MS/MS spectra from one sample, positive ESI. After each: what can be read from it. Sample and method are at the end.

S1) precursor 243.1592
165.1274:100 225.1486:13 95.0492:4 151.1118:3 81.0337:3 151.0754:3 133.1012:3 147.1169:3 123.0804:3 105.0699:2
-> The ion is C13H23O4+. Estimated probability 1.00. Eluted at 6.5 min.
Peaks: m/z 225.1486 C13H21O3+; m/z 165.1274 C11H17O+; m/z 95.0492 C6H7O+

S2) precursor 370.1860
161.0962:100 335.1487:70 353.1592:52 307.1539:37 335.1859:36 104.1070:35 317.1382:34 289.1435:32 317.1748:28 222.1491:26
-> The ion is C18H28NO7+. Estimated probability 1.00. Eluted at 6.5 min.
Peaks: m/z 353.1592 C18H25O7+; m/z 335.1487 C18H23O6+; m/z 317.1382 C18H21O5+; m/z 307.1539 C17H23O5+; m/z 289.1435 C17H21O4+; m/z 222.1491 C13H20NO2+; m/z 161.0962 C11H13O+

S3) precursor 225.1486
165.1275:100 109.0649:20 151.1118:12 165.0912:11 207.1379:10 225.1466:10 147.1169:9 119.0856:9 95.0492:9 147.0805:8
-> The ion is C13H21O3+. Estimated probability 1.00. Eluted at 6.5 min.
Peaks: m/z 225.1466 C13H21O3+ precursor; m/z 207.1379 C13H19O2+; m/z 165.1275 C11H17O+; m/z 165.0912 C10H13O2+; m/z 151.1118 C10H15O+; m/z 147.1169 C11H15+; m/z 147.0805 C10H11O+; m/z 119.0856 C9H11+; m/z 109.0649 C7H9O+; m/z 95.0492 C6H7O+

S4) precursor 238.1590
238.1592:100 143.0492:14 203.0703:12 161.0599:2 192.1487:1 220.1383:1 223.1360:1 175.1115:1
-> Unassigned. Eluted at 6.5 min.

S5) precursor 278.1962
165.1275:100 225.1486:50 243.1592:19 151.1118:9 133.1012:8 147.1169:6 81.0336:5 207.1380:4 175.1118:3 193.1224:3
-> C13H28NO5+; most likely C13H24O5 as [M+NH4]+. No structure assigned. Estimated probability 0.99. Eluted at 6.5 min.
Peaks: m/z 243.1592 C13H23O4+; m/z 225.1486 C13H21O3+; m/z 165.1275 C11H17O+; m/z 151.1118 C10H15O+; m/z 147.1169 C11H15+; m/z 133.1012 C10H13+; m/z 81.0336 C5H5O+

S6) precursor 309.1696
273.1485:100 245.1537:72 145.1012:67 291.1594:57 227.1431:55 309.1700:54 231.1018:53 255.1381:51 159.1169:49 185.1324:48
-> C17H25O5+; most likely C17H24O5 as [M+H]+. No structure assigned. Estimated probability 0.88. Eluted at 6.5 min.
Peaks: m/z 309.1700 C17H25O5+ precursor; m/z 291.1594 C17H23O4+; m/z 273.1485 C17H21O3+; m/z 255.1381 C17H19O2+; m/z 245.1537 C16H21O2+; m/z 231.1018 C14H15O3+; m/z 227.1431 C16H19O+; m/z 185.1324 C14H17+; m/z 159.1169 C12H15+; m/z 145.1012 C11H13+

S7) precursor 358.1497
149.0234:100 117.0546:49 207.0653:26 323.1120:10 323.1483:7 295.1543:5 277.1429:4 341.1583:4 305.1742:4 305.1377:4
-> C16H24NO8+; most likely C16H20O8 as [M+NH4]+. No structure assigned. Likely class: Benzene and substituted derivatives. Estimated probability 0.96. Eluted at 6.5 min.
Peaks: m/z 323.1120 C16H19O7+; m/z 207.0653 C11H11O4+; m/z 149.0234 C8H5O3+; m/z 117.0546 C5H9O3+

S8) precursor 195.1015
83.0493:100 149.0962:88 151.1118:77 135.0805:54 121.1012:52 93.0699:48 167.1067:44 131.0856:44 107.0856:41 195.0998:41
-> The ion is C11H15O3+. Estimated probability 1.00. Eluted at 6.6 min.
Peaks: m/z 195.0998 C11H15O3+ precursor; m/z 167.1067 C10H15O2+; m/z 151.1118 C10H15O+; m/z 149.0962 C10H13O+; m/z 135.0805 C9H11O+; m/z 131.0856 C10H11+; m/z 121.1012 C9H13+; m/z 107.0856 C8H11+; m/z 93.0699 C7H9+; m/z 83.0493 C5H7O+

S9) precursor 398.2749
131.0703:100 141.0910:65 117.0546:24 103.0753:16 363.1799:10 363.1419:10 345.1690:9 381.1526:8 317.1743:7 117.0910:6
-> C18H40NO8+; most likely C18H36O8 as [M+NH4]+. No structure assigned. Estimated probability 0.95. Eluted at 6.6 min.
Peaks: m/z 141.0910 C8H13O2+; m/z 131.0703 C6H11O3+; m/z 117.0910 C6H13O2+; m/z 117.0546 C5H9O3+; m/z 103.0753 C5H11O2+

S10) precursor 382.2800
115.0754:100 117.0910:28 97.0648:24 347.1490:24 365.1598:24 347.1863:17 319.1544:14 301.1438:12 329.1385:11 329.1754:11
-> C18H40NO7+; most likely C18H36O7 as [M+NH4]+. No structure assigned. Estimated probability 0.98. Eluted at 6.6 min.
Peaks: m/z 117.0910 C6H13O2+; m/z 115.0754 C6H11O2+; m/z 97.0648 C6H9O+

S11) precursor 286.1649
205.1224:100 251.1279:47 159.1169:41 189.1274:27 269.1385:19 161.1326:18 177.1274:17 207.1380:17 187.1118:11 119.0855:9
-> C14H24NO5+; most likely C14H20O5 as [M+NH4]+. No structure assigned. Estimated probability 1.00. Eluted at 6.6 min.
Peaks: m/z 269.1385 C14H21O5+; m/z 251.1279 C14H19O4+; m/z 207.1380 C13H19O2+; m/z 205.1224 C13H17O2+; m/z 189.1274 C13H17O+; m/z 187.1118 C13H15O+; m/z 177.1274 C12H17O+; m/z 161.1326 C12H17+; m/z 159.1169 C12H15+; m/z 119.0855 C9H11+

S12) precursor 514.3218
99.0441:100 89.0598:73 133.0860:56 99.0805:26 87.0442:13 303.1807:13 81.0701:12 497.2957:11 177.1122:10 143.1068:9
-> C23H48NO11+; most likely C23H44O11 as [M+NH4]+. No structure assigned. Estimated probability 0.95. Eluted at 6.6 min.
Peaks: m/z 497.2957 C23H45O11+; m/z 177.1122 C8H17O4+; m/z 143.1068 C8H15O2+; m/z 133.0860 C6H13O3+; m/z 99.0805 C6H11O+; m/z 99.0441 C5H7O2+; m/z 89.0598 C4H9O2+; m/z 87.0442 C4H7O2+; m/z 81.0701 C6H9+

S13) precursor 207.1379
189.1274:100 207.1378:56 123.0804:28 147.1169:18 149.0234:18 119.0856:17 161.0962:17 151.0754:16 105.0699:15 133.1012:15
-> The ion is C13H19O2+. Estimated probability 1.00. May be an in-source fragment of S11. Eluted at 6.6 min.
Peaks: m/z 207.1378 C13H19O2+ precursor; m/z 189.1274 C13H17O+; m/z 161.0962 C11H13O+; m/z 151.0754 C9H11O2+; m/z 147.1169 C11H15+; m/z 133.1012 C10H13+; m/z 123.0804 C8H11O+; m/z 119.0856 C9H11+; m/z 105.0699 C8H9+

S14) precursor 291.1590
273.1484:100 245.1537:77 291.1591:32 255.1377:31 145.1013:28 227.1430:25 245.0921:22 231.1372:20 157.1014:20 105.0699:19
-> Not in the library, but it fragments like Damsin (C=C1C(=O)OC2C1CCC(C)C1CCC(=O)C12C) offset by +42.0106 = +C2H2O. Likely C17H22O4, observed as [M+H]+. The formula is firmer than the structure. Eluted at 6.6 min.
Peaks: m/z 291.1591 C17H23O4+ precursor; m/z 273.1484 C17H21O3+; m/z 255.1377 C17H19O2+; m/z 245.1537 C16H21O2+; m/z 231.1372 C15H19O2+; m/z 227.1430 C16H19O+; m/z 157.1014 C12H13+; m/z 145.1013 C11H13+; m/z 105.0699 C8H9+

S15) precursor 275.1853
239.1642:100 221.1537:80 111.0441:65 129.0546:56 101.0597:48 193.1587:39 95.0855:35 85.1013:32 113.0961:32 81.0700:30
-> C14H27O5+; most likely C14H26O5 as [M+H]+. No structure assigned. Estimated probability 0.99. Eluted at 6.6 min.
Peaks: m/z 239.1642 C14H23O3+; m/z 221.1537 C14H21O2+; m/z 193.1587 C13H21O+; m/z 129.0546 C6H9O3+; m/z 113.0961 C7H13O+; m/z 111.0441 C6H7O2+; m/z 101.0597 C5H9O2+; m/z 95.0855 C7H11+; m/z 85.1013 C6H13+; m/z 81.0700 C6H9+

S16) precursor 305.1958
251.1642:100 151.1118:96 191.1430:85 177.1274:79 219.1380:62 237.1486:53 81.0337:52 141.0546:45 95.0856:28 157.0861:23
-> C15H29O6+; most likely C15H28O6 as [M+H]+. No structure assigned. Estimated probability 0.96. Eluted at 6.6 min.
Peaks: m/z 251.1642 C15H23O3+; m/z 237.1486 C14H21O3+; m/z 219.1380 C14H19O2+; m/z 191.1430 C13H19O+; m/z 177.1274 C12H17O+; m/z 157.0861 C8H13O3+; m/z 151.1118 C10H15O+; m/z 141.0546 C7H9O3+; m/z 95.0856 C7H11+; m/z 81.0337 C5H5O+

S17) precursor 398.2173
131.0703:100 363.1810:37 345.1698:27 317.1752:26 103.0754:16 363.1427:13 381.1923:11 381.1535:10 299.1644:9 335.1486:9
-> C20H32NO7+; most likely C20H28O7 as [M+NH4]+. No structure assigned. Estimated probability 0.93. Eluted at 6.6 min.
Peaks: m/z 381.1923 C20H29O7+; m/z 363.1810 C20H27O6+; m/z 345.1698 C20H25O5+; m/z 335.1486 C18H23O6+; m/z 317.1752 C19H25O4+; m/z 299.1644 C19H23O3+; m/z 131.0703 C6H11O3+; m/z 103.0754 C5H11O2+

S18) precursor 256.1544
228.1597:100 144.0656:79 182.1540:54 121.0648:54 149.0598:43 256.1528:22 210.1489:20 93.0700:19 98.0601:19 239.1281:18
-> The ion is C13H22NO4+. Estimated probability 0.93. Eluted at 6.6 min.
Peaks: m/z 256.1528 C13H22NO4+ precursor; m/z 239.1281 C13H19O4+; m/z 228.1597 C12H22NO3+; m/z 210.1489 C12H20NO2+; m/z 182.1540 C11H20NO+; m/z 144.0656 C6H10NO3+; m/z 121.0648 C8H9O+; m/z 98.0601 C5H8NO+; m/z 93.0700 C7H9+

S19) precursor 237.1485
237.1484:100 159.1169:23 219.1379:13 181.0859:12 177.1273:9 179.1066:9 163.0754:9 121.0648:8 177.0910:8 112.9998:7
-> The ion is C14H21O3+. Estimated probability 1.00. Co-elutes with S16, which gives this ion as a fragment: possibly formed in the source. Eluted at 6.6 min.
Peaks: m/z 237.1484 C14H21O3+ precursor; m/z 219.1379 C14H19O2+; m/z 181.0859 C10H13O3+; m/z 179.1066 C11H15O2+; m/z 177.1273 C12H17O+; m/z 177.0910 C11H13O2+; m/z 163.0754 C10H11O2+; m/z 159.1169 C12H15+; m/z 121.0648 C8H9O+

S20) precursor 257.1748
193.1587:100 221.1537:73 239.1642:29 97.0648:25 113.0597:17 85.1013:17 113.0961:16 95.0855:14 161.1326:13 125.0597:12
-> The ion is C14H25O4+. Estimated probability 1.00. Eluted at 6.7 min.
Peaks: m/z 239.1642 C14H23O3+; m/z 221.1537 C14H21O2+; m/z 193.1587 C13H21O+; m/z 161.1326 C12H17+; m/z 125.0597 C7H9O2+; m/z 113.0961 C7H13O+; m/z 113.0597 C6H9O2+; m/z 97.0648 C6H9O+; m/z 95.0855 C7H11+; m/z 85.1013 C6H13+

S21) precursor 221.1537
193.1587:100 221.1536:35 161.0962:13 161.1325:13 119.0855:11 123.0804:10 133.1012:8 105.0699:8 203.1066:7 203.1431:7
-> The ion is C14H21O2+. Estimated probability 1.00. Eluted at 6.7 min.
Peaks: m/z 221.1536 C14H21O2+ precursor; m/z 203.1431 C14H19O+; m/z 193.1587 C13H21O+; m/z 161.1325 C12H17+; m/z 161.0962 C11H13O+; m/z 133.1012 C10H13+; m/z 123.0804 C8H11O+; m/z 119.0855 C9H11+; m/z 105.0699 C8H9+

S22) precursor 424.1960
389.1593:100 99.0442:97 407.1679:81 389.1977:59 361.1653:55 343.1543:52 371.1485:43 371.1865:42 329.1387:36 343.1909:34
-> C21H30NO8+; most likely C21H26O8 as [M+NH4]+. No structure assigned. Estimated probability 0.95. Eluted at 6.7 min.
Peaks: m/z 389.1593 C21H25O7+; m/z 371.1485 C21H23O6+; m/z 361.1653 C20H25O6+; m/z 343.1543 C20H23O5+; m/z 329.1387 C19H21O5+; m/z 99.0442 C5H7O2+

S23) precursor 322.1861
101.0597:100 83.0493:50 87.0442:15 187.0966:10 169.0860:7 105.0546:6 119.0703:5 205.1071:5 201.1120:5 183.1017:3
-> The ion is C14H28NO7+. Estimated probability 1.00. Eluted at 6.7 min.
Peaks: m/z 205.1071 C9H17O5+; m/z 201.1120 C10H17O4+; m/z 187.0966 C9H15O4+; m/z 169.0860 C9H13O3+; m/z 119.0703 C5H11O3+; m/z 105.0546 C4H9O3+; m/z 101.0597 C5H9O2+; m/z 87.0442 C4H7O2+; m/z 83.0493 C5H7O+

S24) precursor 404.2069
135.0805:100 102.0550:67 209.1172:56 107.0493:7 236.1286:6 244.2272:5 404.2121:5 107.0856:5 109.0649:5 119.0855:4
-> C22H30NO6+; most likely C22H29NO6 as [M+H]+. No structure assigned. Likely class: Benzene and substituted derivatives. Estimated probability 0.92. Eluted at 6.7 min.
Peaks: m/z 236.1286 C13H18NO3+; m/z 209.1172 C12H17O3+; m/z 135.0805 C9H11O+; m/z 119.0855 C9H11+; m/z 109.0649 C7H9O+; m/z 107.0856 C8H11+; m/z 107.0493 C7H7O+; m/z 102.0550 C4H8NO2+

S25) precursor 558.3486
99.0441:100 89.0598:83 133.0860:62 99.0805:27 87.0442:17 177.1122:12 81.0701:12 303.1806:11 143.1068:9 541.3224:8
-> C25H52NO12+; most likely C25H48O12 as [M+NH4]+. No structure assigned. Estimated probability 0.99. Eluted at 6.7 min.
Peaks: m/z 541.3224 C25H49O12+; m/z 303.1806 C15H27O6+; m/z 177.1122 C8H17O4+; m/z 143.1068 C8H15O2+; m/z 133.0860 C6H13O3+; m/z 99.0805 C6H11O+; m/z 99.0441 C5H7O2+; m/z 89.0598 C4H9O2+; m/z 87.0442 C4H7O2+; m/z 81.0701 C6H9+

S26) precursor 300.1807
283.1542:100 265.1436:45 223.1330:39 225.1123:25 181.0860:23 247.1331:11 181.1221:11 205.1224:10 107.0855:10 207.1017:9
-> C15H26NO5+; most likely C15H22O5 as [M+NH4]+. No structure assigned. Estimated probability 0.99. Eluted at 6.7 min.
Peaks: m/z 283.1542 C15H23O5+; m/z 265.1436 C15H21O4+; m/z 247.1331 C15H19O3+; m/z 225.1123 C12H17O4+; m/z 223.1330 C13H19O3+; m/z 207.1017 C12H15O3+; m/z 205.1224 C13H17O2+; m/z 181.1221 C11H17O2+; m/z 181.0860 C10H13O3+; m/z 107.0855 C8H11+

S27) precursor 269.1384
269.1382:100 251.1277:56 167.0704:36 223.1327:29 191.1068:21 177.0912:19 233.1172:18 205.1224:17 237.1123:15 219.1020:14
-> The ion is C14H21O5+. Estimated probability 1.00. Eluted at 6.7 min.
Peaks: m/z 269.1382 C14H21O5+ precursor; m/z 251.1277 C14H19O4+; m/z 237.1123 C13H17O4+; m/z 233.1172 C14H17O3+; m/z 223.1327 C13H19O3+; m/z 219.1020 C13H15O3+; m/z 205.1224 C13H17O2+; m/z 191.1068 C12H15O2+; m/z 177.0912 C11H13O2+; m/z 167.0704 C9H11O3+

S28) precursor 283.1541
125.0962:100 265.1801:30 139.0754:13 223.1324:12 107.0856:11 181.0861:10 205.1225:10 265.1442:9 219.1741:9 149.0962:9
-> The ion is C15H23O5+. Estimated probability 1.00. Eluted at 6.7 min.
Peaks: m/z 265.1442 C15H21O4+; m/z 223.1324 C13H19O3+; m/z 205.1225 C13H17O2+; m/z 181.0861 C10H13O3+; m/z 149.0962 C10H13O+; m/z 139.0754 C8H11O2+; m/z 125.0962 C8H13O+; m/z 107.0856 C8H11+

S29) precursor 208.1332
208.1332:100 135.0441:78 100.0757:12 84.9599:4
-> The ion is C12H18NO2+. Estimated probability 1.00. Eluted at 6.7 min.
Peaks: m/z 208.1332 C12H18NO2+ precursor; m/z 135.0441 C8H7O2+; m/z 100.0757 C5H10NO+

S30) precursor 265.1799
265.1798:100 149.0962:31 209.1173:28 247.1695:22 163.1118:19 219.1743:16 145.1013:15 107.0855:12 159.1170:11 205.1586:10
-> The ion is C16H25O3+. Estimated probability 1.00. Eluted at 6.8 min.
Peaks: m/z 265.1798 C16H25O3+ precursor; m/z 247.1695 C16H23O2+; m/z 219.1743 C15H23O+; m/z 209.1173 C12H17O3+; m/z 205.1586 C14H21O+; m/z 163.1118 C11H15O+; m/z 159.1170 C12H15+; m/z 149.0962 C10H13O+; m/z 145.1013 C11H13+; m/z 107.0855 C8H11+

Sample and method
Source given for the study: environmental samples
Instrument: Q Exactive
Study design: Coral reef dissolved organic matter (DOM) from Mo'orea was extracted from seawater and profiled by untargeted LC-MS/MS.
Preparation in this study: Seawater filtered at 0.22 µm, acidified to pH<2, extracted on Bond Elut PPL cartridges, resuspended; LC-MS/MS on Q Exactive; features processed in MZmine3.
Setting: coral reef, Mo'orea
Method: Q Exactive LC-MS/MS, PPL extract
Material: seawater DOM (PPL extract)
Title: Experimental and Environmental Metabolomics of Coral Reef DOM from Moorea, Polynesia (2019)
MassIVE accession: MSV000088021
